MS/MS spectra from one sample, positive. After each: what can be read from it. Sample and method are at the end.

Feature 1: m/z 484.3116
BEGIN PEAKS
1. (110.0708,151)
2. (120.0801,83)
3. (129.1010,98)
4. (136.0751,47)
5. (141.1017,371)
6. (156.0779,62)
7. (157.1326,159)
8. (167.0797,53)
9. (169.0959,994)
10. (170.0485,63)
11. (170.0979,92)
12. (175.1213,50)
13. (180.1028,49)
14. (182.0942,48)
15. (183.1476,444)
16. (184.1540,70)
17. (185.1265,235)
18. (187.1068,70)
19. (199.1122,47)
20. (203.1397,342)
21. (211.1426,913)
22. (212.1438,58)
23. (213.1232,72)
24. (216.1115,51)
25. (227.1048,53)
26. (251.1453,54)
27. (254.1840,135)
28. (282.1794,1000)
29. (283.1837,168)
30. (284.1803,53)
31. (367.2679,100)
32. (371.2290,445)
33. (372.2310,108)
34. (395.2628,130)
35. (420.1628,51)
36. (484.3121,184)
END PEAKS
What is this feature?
Likely formula C23H41N5O6 ([M+H]+, ion C23H42N5O6+). Class: Polypeptides. Retention 221 s.
Annotated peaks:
  484.3121 C23H42N5O6+ (precursor)
  395.2628 C20H35N4O4+ (loss of C3H7NO2)
  371.2290 C17H31N4O5+
  367.2679 C19H35N4O3+
  284.1803 C10H26N3O6+
  282.1794 C14H24N3O3+
  254.1840 C13H24N3O2+
  216.1115 C12H14N3O+
  213.1232 C10H17N2O3+
  211.1426 C11H19N2O2+
  203.1397 C9H19N2O3+
  199.1122 C14H15O+
  187.1068 C8H15N2O3+
  184.1540 C8H18N5+
  175.1213 C11H15N2+
  169.0959 C8H13N2O2+
  157.1326 C8H17N2O+
  141.1017 C7H13N2O+
  136.0751 C8H10NO+
  120.0801 C8H10N+
  110.0708 C5H8N3+

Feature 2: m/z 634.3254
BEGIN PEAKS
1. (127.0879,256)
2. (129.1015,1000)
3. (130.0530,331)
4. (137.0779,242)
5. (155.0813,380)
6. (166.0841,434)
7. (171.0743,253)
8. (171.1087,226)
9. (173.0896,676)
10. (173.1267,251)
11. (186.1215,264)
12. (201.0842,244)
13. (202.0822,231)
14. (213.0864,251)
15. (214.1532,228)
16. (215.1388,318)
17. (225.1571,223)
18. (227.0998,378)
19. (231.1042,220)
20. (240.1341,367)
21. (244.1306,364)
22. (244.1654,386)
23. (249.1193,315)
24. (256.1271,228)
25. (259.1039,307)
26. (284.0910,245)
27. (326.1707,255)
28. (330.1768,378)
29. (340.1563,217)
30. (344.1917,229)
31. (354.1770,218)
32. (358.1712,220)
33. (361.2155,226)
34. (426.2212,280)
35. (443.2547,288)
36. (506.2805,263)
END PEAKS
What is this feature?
No confident match or formula. Retention 231 s.

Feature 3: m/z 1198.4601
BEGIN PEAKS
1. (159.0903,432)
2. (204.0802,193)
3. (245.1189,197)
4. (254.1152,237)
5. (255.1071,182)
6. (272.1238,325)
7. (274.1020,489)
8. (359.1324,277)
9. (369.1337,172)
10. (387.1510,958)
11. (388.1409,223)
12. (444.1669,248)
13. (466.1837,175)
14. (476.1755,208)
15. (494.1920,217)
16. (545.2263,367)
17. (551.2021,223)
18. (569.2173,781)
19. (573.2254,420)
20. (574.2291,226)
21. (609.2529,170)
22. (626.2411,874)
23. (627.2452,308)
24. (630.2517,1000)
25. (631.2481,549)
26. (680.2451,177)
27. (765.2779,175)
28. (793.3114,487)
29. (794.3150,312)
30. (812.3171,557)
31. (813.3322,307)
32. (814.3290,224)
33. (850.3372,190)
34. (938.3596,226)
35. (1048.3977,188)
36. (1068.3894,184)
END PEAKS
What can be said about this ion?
Not annotated. Retention 232 s.

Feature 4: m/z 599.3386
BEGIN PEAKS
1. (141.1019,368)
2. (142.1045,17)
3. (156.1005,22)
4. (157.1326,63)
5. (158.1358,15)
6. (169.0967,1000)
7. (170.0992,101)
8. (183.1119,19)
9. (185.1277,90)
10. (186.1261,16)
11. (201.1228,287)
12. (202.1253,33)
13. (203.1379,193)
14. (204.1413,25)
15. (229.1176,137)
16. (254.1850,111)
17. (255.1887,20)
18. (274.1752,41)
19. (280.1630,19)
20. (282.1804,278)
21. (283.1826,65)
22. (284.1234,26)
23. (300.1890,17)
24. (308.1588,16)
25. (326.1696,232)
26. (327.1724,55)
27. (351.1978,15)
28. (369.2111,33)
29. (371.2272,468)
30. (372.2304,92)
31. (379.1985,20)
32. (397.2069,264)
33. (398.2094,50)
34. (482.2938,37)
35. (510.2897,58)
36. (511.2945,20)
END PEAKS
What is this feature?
Likely formula C27H46N6O9 ([M+H]+, ion C27H47N6O9+). Class: Polypeptides. Retention 236 s.
Annotated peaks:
  510.2897 C24H40N5O7+ (loss of C3H7NO2)
  397.2069 C18H29N4O6+
  326.1696 C15H24N3O5+
  282.1804 C14H24N3O3+
  274.1752 C12H24N3O4+
  254.1850 C13H24N3O2+
  203.1379 C9H19N2O3+
  201.1228 C9H17N2O3+
  185.1277 C9H17N2O2+
  169.0967 C8H13N2O2+
  157.1326 C8H17N2O+
  141.1019 C7H13N2O+

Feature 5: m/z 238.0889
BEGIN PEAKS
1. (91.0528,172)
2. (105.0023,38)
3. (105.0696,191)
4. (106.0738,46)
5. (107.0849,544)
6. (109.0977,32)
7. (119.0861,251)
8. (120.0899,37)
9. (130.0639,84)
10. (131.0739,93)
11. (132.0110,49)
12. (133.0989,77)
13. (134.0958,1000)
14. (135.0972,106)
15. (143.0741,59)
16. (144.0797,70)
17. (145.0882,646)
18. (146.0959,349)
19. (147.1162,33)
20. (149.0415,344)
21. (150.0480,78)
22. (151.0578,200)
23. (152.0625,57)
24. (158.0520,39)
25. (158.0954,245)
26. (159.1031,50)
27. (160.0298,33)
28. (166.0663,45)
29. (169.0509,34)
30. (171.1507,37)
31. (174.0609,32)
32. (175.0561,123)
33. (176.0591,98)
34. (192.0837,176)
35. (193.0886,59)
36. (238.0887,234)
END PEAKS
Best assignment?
Likely formula C12H15NO2S ([M+H]+, ion C12H16NO2S+). Class: Carboxylic acids and derivatives. Retention 251 s.
Candidates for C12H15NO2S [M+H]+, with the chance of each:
  2-(3,4-dimethylphenyl)-1,3-thiazolidine-4-carboxylic acid, Cc1ccc(C2NC(C(=O)O)CS2)cc1C, p=0.16
  2-(3,5-dimethylphenyl)-1,3-thiazolidine-4-carboxylic acid, Cc1cc(C)cc(C2NC(C(=O)O)CS2)c1, p=0.16
  something else, p=0.68
Annotated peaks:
  238.0887 C12H16NO2S+ (precursor)
  192.0837 C11H14NS+ (loss of CH2O2)
  175.0561 C11H11S+ (loss of CH5NO2)
  158.0954 C11H12N+ (loss of CH4O2S)
  151.0578 C9H11S+ (loss of C3H5NO2)
  149.0415 C9H9S+ (loss of C3H7NO2)
  146.0959 C10H12N+ (loss of C2H4O2S)
  145.0882 C10H11N+•
  144.0797 C10H10N+ (loss of C2H6O2S)
  134.0958 C9H12N+
  132.0110 C4H6NO2S+
  130.0639 C9H8N+
  119.0861 C9H11+
  107.0849 C8H11+
  105.0696 C8H9+
  91.0528 C7H7+

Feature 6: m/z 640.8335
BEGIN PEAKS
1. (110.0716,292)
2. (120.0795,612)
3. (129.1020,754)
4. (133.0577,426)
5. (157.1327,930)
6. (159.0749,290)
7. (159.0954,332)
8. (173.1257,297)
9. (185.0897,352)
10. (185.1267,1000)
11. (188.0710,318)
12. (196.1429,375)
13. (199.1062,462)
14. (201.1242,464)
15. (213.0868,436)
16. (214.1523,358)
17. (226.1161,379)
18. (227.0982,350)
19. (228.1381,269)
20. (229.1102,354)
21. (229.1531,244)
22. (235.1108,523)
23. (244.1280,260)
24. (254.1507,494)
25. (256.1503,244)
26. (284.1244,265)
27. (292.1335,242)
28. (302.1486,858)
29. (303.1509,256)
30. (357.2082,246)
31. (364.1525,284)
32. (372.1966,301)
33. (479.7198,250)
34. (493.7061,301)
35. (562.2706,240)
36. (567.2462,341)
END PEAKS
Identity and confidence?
Not annotated. Retention 261 s.

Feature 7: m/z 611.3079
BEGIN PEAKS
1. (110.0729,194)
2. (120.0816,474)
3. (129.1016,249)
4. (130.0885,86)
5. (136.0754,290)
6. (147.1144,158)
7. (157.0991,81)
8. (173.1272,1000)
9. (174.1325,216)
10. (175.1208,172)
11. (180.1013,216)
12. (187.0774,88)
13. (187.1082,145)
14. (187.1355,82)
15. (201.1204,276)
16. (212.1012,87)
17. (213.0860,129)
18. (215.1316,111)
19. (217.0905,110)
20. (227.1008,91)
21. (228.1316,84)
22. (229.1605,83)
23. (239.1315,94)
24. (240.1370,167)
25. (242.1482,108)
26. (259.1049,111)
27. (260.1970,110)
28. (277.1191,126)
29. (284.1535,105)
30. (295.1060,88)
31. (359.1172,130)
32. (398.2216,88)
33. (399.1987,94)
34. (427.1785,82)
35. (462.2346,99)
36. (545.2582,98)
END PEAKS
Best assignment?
No annotation. Retention 272 s.

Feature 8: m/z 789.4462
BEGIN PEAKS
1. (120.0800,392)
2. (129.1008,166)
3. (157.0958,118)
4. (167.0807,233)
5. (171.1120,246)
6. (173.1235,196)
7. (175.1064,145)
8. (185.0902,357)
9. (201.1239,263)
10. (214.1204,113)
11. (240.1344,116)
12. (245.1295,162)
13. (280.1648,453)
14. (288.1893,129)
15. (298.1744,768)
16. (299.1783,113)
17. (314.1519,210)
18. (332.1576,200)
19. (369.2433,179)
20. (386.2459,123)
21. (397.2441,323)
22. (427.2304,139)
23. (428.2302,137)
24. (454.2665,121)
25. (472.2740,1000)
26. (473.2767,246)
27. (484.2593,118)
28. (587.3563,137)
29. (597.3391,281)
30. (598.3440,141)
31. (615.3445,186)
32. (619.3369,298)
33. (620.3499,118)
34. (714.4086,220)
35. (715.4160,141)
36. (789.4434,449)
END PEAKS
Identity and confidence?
Likely formula C38H60N8O10 ([M+H]+, ion C38H61N8O10+). Class: Polypeptides. Retention 285 s.
Annotated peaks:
  789.4434 C38H61N8O10+ (precursor)
  715.4160 C35H55N8O8+ (loss of C3H6O2)
  714.4086 C37H56N5O9+ (loss of CH5N3O)
  620.3499 C32H50N3O9+
  484.2593 C18H38N5O10+
  314.1519 C22H20NO+
  298.1744 C14H24N3O4+
  280.1648 C14H22N3O3+
  240.1344 C11H18N3O3+
  201.1239 C9H17N2O3+
  175.1064 C7H15N2O3+
  171.1120 C8H15N2O2+
  167.0807 C8H11N2O2+
  157.0958 C7H13N2O2+
  120.0800 C8H10N+

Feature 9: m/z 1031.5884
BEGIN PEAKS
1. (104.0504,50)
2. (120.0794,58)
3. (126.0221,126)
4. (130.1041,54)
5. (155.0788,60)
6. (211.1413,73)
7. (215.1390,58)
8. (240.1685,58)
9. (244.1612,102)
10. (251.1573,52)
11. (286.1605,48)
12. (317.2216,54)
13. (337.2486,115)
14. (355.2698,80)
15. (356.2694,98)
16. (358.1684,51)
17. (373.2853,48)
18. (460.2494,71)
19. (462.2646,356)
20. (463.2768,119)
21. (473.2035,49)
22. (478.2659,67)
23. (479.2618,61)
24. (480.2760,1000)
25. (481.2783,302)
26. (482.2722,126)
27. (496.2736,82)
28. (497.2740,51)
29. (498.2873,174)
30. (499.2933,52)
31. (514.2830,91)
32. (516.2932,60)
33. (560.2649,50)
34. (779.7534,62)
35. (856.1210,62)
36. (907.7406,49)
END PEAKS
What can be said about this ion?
Composition C52H91N2O14S2+; not identified further. Class: Steroids and steroid derivatives. Retention 314 s.
Candidates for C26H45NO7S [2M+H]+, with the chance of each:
  taurohyocholic acid, CC(CCC(=O)NCCS(=O)(=O)O)C1CCC2C3C(O)C(O)C4CC(O)CCC4(C)C3CCC12C, p=0.30
  something else, p=0.70
Annotated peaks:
  317.2216 C19H29N2O2+
  286.1605 C18H24NS+
  251.1573 C14H23N2S+
  215.1390 C10H19N2O3+
  126.0221 C2H8NO3S+
  120.0794 C8H10N+

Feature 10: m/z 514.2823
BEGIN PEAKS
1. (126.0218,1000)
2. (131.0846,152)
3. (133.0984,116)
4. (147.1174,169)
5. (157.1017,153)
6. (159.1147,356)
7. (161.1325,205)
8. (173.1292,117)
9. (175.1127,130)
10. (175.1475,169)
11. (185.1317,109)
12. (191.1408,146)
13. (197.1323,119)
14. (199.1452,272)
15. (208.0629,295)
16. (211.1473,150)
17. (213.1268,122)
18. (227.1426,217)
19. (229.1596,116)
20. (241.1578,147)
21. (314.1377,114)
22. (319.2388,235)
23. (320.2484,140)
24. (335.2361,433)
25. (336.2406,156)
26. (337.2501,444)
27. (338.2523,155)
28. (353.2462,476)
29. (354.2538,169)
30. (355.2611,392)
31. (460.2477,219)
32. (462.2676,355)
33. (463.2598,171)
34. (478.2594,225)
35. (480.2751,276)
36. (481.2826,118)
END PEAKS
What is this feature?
Level 3: related to the [M+H-H2O]+ ion of taurohyocholic acid, CC(CCC(=O)NCCS(=O)(=O)O)C1CCC2C3C(O)C(O)C4CC(O)CCC4(C)C3CCC12C, with +O (+15.9949 Da). That gives C26H44NO7S+. The link is tentative. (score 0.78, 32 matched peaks). Retention 320 s.
Annotated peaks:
  478.2594 C26H40NO5S+ (loss of 2 H2O)
  355.2611 C24H35O2+
  354.2538 C24H34O2+•
  353.2462 C24H33O2+
  337.2501 C24H33O+
  335.2361 C24H31O+
  320.2484 C24H32+•
  241.1578 C17H21O+
  229.1596 C16H21O+
  227.1426 C16H19O+
  213.1268 C15H17O+
  211.1473 C16H19+
  208.0629 C7H14NO4S+
  197.1323 C15H17+
  185.1317 C14H17+
  175.1475 C13H19+
  161.1325 C12H17+
  157.1017 C12H13+
  147.1174 C11H15+
  131.0846 C10H11+
  126.0218 C2H8NO3S+

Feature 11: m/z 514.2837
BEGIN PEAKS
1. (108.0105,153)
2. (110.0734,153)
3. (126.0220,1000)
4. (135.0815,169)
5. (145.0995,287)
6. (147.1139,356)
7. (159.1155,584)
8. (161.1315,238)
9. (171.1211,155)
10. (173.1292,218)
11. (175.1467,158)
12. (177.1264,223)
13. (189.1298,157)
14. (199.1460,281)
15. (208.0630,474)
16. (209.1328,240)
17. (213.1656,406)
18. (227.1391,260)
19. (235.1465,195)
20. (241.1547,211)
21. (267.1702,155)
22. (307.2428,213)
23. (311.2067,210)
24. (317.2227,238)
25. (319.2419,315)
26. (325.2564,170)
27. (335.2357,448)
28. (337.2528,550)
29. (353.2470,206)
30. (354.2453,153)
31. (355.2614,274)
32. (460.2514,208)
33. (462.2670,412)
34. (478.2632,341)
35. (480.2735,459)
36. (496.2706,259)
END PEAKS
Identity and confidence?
Best ion formula, uncertain: C26H44NO7S+. Retention 324 s.
Annotated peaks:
  496.2706 C26H42NO6S+ (loss of H2O)
  478.2632 C26H40NO5S+ (loss of 2 H2O)
  460.2514 C26H38NO4S+ (loss of 3 H2O)
  355.2614 C24H35O2+
  353.2470 C24H33O2+
  335.2357 C24H31O+
  325.2564 C20H37OS+
  319.2419 C24H31+
  311.2067 C14H31O7+
  235.1465 C18H19+
  213.1656 C13H25S+
  209.1328 C16H17+
  208.0630 C7H14NO4S+
  189.1298 C10H21OS+
  177.1264 C12H17O+
  175.1467 C13H19+
  161.1315 C12H17+
  159.1155 C12H15+
  126.0220 C2H8NO3S+
  108.0105 C2H6NO2S+

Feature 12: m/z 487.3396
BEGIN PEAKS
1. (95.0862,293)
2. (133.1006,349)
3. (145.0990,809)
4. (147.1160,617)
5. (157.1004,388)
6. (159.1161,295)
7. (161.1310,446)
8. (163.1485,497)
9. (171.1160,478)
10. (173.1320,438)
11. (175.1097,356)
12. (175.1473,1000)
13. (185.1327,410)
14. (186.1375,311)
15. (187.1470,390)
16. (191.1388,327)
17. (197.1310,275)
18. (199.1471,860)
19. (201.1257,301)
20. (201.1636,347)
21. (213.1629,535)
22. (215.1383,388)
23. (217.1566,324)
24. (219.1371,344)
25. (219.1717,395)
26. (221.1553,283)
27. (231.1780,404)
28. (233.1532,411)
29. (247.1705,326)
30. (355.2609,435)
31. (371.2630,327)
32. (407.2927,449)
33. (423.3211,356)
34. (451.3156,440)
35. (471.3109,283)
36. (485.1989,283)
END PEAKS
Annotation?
Composition C30H47O5+; not identified further. Retention 366 s.
Annotated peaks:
  471.3109 C29H43O5+ (loss of CH4)
  407.2927 C28H39O2+ (loss of C2H8O3)
  355.2609 C24H35O2+
  233.1532 C15H21O2+
  219.1371 C14H19O2+
  217.1566 C15H21O+
  213.1629 C16H21+
  201.1636 C15H21+
  201.1257 C14H17O+
  199.1471 C15H19+
  197.1310 C15H17+
  187.1470 C14H19+
  185.1327 C14H17+
  175.1473 C13H19+
  173.1320 C13H17+
  171.1160 C13H15+
  163.1485 C12H19+
  161.1310 C12H17+
  159.1161 C12H15+
  157.1004 C12H13+
  147.1160 C11H15+
  133.1006 C10H13+
  95.0862 C7H11+

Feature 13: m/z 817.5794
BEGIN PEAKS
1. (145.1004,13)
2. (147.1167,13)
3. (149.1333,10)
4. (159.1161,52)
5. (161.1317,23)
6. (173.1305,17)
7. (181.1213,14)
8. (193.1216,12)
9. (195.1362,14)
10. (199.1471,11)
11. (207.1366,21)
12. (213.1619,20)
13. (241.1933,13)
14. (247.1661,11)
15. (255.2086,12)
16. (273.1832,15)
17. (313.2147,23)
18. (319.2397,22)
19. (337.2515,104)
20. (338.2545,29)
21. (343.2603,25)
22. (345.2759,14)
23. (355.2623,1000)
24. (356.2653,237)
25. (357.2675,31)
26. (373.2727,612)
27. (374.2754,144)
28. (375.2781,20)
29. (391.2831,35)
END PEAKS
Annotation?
Composition C48H81O10+; not identified further. Class: Steroids and steroid derivatives. Retention 371 s.
Candidates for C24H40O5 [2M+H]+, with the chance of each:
  cholic acid, CC(CCC(=O)O)C1CCC2C3C(O)CC4CC(O)CCC4(C)C3CC(O)C12C, p=0.30
  something else, p=0.70
Annotated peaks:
  373.2727 C24H37O3+
  355.2623 C24H35O2+
  337.2515 C24H33O+
  159.1161 C12H15+

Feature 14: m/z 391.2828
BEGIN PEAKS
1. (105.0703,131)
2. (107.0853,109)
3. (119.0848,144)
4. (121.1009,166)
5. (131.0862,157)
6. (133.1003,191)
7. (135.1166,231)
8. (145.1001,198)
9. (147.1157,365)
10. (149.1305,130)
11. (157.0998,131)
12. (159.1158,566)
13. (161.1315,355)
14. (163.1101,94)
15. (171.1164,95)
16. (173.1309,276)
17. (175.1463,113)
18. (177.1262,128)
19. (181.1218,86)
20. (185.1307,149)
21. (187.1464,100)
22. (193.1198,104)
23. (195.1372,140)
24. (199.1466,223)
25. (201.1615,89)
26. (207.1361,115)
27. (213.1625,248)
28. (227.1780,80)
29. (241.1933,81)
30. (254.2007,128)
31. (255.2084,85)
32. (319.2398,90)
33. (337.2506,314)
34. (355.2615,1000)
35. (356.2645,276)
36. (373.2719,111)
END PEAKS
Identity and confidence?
Likely formula C24H38O4 ([M+H]+, ion C24H39O4+). Class: Steroids and steroid derivatives. Retention 371 s.
Candidates, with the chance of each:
  CC(CCC(=O)O)C1CCC2C3CC(=O)C4CC(O)CCC4(C)C3CCC12C as [M+H]+, p=0.16
  3beta,7beta-Dihydroxychol-5-en-24-oic Acid, CC(CCC(=O)O)C1CCC2C3C(O)C=C4CC(O)CCC4(C)C3CCC12C as [M+H]+, p=0.06
  Muricholic acid, CC(CCC(=O)O)C1CCC2C3C(O)C(O)C4CC(O)CCC4(C)C3CCC12C as [M+H-H2O]+, p=0.04
  12alpha-hydroxy-3-oxo-5beta-cholan-24-oate, CC(CCC(=O)O)C1CCC2C3CCC4CC(=O)CCC4(C)C3CC(O)C12C as [M+H]+, p=0.04
  something else, p=0.70
Annotated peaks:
  373.2719 C24H37O3+ (loss of H2O)
  355.2615 C24H35O2+ (loss of 2 H2O)
  337.2506 C24H33O+ (loss of 3 H2O)
  319.2398 C24H31+ (loss of H8O4)
  255.2084 C19H27+
  254.2007 C19H26+•
  241.1933 C18H25+
  227.1780 C17H23+
  213.1625 C16H21+
  207.1361 C13H19O2+
  199.1466 C15H19+
  195.1372 C12H19O2+
  187.1464 C14H19+
  185.1307 C14H17+
  181.1218 C11H17O2+
  177.1262 C12H17O+
  173.1309 C13H17+
  171.1164 C13H15+
  161.1315 C12H17+
  159.1158 C12H15+
  157.0998 C12H13+
  147.1157 C11H15+
  145.1001 C11H13+
  135.1166 C10H15+
  133.1003 C10H13+
  131.0862 C10H11+
  121.1009 C9H13+
  119.0848 C9H11+
  107.0853 C8H11+
  105.0703 C8H9+

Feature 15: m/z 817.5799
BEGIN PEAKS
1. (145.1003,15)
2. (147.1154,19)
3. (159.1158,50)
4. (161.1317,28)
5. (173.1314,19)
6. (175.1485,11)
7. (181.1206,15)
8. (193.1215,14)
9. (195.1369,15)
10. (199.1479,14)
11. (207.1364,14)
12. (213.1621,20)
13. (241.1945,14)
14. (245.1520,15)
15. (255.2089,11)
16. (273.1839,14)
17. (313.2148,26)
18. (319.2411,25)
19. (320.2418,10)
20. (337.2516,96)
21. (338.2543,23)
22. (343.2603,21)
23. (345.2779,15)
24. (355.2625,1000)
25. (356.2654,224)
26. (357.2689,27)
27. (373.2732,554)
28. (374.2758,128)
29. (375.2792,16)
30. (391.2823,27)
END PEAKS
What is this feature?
Composition C48H81O10+; not identified further. Class: Steroids and steroid derivatives. Retention 372 s.
Candidates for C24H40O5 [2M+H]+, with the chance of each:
  cholic acid, CC(CCC(=O)O)C1CCC2C3C(O)CC4CC(O)CCC4(C)C3CC(O)C12C, p=0.30
  something else, p=0.70
Annotated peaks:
  373.2732 C24H37O3+
  355.2625 C24H35O2+
  337.2516 C24H33O+
  159.1158 C12H15+

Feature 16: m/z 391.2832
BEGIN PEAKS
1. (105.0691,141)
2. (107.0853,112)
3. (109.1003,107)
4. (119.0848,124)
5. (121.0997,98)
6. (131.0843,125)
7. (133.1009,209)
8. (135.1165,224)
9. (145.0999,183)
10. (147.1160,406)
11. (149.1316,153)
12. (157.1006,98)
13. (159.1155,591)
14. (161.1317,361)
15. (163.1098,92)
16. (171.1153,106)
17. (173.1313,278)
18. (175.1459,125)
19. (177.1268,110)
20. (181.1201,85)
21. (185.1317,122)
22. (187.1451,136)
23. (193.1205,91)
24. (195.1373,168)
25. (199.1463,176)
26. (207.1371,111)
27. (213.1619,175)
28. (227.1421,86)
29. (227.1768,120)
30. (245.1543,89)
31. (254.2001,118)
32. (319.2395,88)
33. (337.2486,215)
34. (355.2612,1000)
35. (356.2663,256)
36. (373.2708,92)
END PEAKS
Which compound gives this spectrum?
Likely formula C24H38O4 ([M+H]+, ion C24H39O4+). Class: Steroids and steroid derivatives. Retention 373 s.
Candidates, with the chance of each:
  CC(CCC(=O)O)C1CCC2C3CC(=O)C4CC(O)CCC4(C)C3CCC12C as [M+H]+, p=0.16
  3beta,7beta-Dihydroxychol-5-en-24-oic Acid, CC(CCC(=O)O)C1CCC2C3C(O)C=C4CC(O)CCC4(C)C3CCC12C as [M+H]+, p=0.06
  Muricholic acid, CC(CCC(=O)O)C1CCC2C3C(O)C(O)C4CC(O)CCC4(C)C3CCC12C as [M+H-H2O]+, p=0.04
  12alpha-hydroxy-3-oxo-5beta-cholan-24-oate, CC(CCC(=O)O)C1CCC2C3CCC4CC(=O)CCC4(C)C3CC(O)C12C as [M+H]+, p=0.04
  something else, p=0.70
Annotated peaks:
  373.2708 C24H37O3+ (loss of H2O)
  355.2612 C24H35O2+ (loss of 2 H2O)
  319.2395 C24H31+ (loss of H8O4)
  245.1543 C16H21O2+
  213.1619 C16H21+
  207.1371 C13H19O2+
  199.1463 C15H19+
  195.1373 C12H19O2+
  193.1205 C12H17O2+
  185.1317 C14H17+
  177.1268 C12H17O+
  173.1313 C13H17+
  171.1153 C13H15+
  161.1317 C12H17+
  159.1155 C12H15+
  157.1006 C12H13+
  149.1316 C11H17+
  147.1160 C11H15+
  145.0999 C11H13+
  135.1165 C10H15+
  133.1009 C10H13+
  131.0843 C10H11+
  119.0848 C9H11+
  109.1003 C8H13+
  107.0853 C8H11+
  105.0691 C8H9+

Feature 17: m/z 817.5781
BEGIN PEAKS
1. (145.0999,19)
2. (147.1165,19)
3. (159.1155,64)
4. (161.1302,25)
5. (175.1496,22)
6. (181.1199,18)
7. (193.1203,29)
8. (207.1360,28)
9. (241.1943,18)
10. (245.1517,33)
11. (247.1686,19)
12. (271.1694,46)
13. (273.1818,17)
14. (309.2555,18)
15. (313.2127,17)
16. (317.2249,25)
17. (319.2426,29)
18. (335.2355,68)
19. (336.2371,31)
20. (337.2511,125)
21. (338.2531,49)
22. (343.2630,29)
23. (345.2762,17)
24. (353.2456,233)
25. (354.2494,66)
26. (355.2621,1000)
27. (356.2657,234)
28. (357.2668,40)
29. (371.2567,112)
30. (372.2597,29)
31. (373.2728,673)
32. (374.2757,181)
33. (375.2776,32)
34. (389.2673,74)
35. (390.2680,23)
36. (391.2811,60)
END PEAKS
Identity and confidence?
Composition C48H81O10+; not identified further. Class: Steroids and steroid derivatives. Retention 378 s.
Candidates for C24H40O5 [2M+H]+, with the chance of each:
  Muricholic acid, CC(CCC(=O)O)C1CCC2C3C(O)C(O)C4CC(O)CCC4(C)C3CCC12C, p=0.30
  CC(CCC(=O)O)C1CCC2C3C(O)CC4CC(O)CCC4(C)C3C(O)CC12C, p=0.07
  something else, p=0.63
Annotated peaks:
  391.2811 C24H39O4+
  389.2673 C24H37O4+
  373.2728 C24H37O3+
  371.2567 C24H35O3+
  355.2621 C24H35O2+
  353.2456 C24H33O2+
  337.2511 C24H33O+
  335.2355 C24H31O+
  271.1694 C18H23O2+
  159.1155 C12H15+

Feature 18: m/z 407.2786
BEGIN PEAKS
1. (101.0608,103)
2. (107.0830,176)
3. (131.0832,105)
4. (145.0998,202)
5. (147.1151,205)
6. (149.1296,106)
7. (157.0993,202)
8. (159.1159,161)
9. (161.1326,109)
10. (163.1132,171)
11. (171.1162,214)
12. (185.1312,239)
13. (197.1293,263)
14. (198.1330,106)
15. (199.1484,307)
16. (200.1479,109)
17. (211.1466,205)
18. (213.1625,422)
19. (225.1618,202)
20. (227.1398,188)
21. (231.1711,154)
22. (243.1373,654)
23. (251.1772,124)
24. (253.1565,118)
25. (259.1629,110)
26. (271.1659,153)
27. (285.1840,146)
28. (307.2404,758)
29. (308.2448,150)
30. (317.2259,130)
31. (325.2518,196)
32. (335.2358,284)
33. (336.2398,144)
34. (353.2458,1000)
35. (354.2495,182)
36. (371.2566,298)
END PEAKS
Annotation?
Level 3: C24H38O5 | [M+H]+ | 3-alpha-7-beta-12-keto or isomer | CC(CCC(=O)O)C1CCC2C3C(O)CC4CC(O)CCC4(C)C3CC(=O)C12C. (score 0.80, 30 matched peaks). Retention 380 s.
Annotated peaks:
  371.2566 C24H35O3+ (loss of 2 H2O)
  353.2458 C24H33O2+ (loss of 3 H2O)
  335.2358 C24H31O+ (loss of H8O4)
  325.2518 C23H33O+ (loss of CH6O4)
  317.2259 C24H29+ (loss of H10O5)
  307.2404 C23H31+
  213.1625 C16H21+
  211.1466 C16H19+
  199.1484 C15H19+
  185.1312 C14H17+
  171.1162 C13H15+
  161.1326 C12H17+
  159.1159 C12H15+
  145.0998 C11H13+

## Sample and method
Organism: Mus musculus
Instrument: maXis
Preparation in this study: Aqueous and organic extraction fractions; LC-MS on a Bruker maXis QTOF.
Extract: aqueous
Study: Mouse dataset
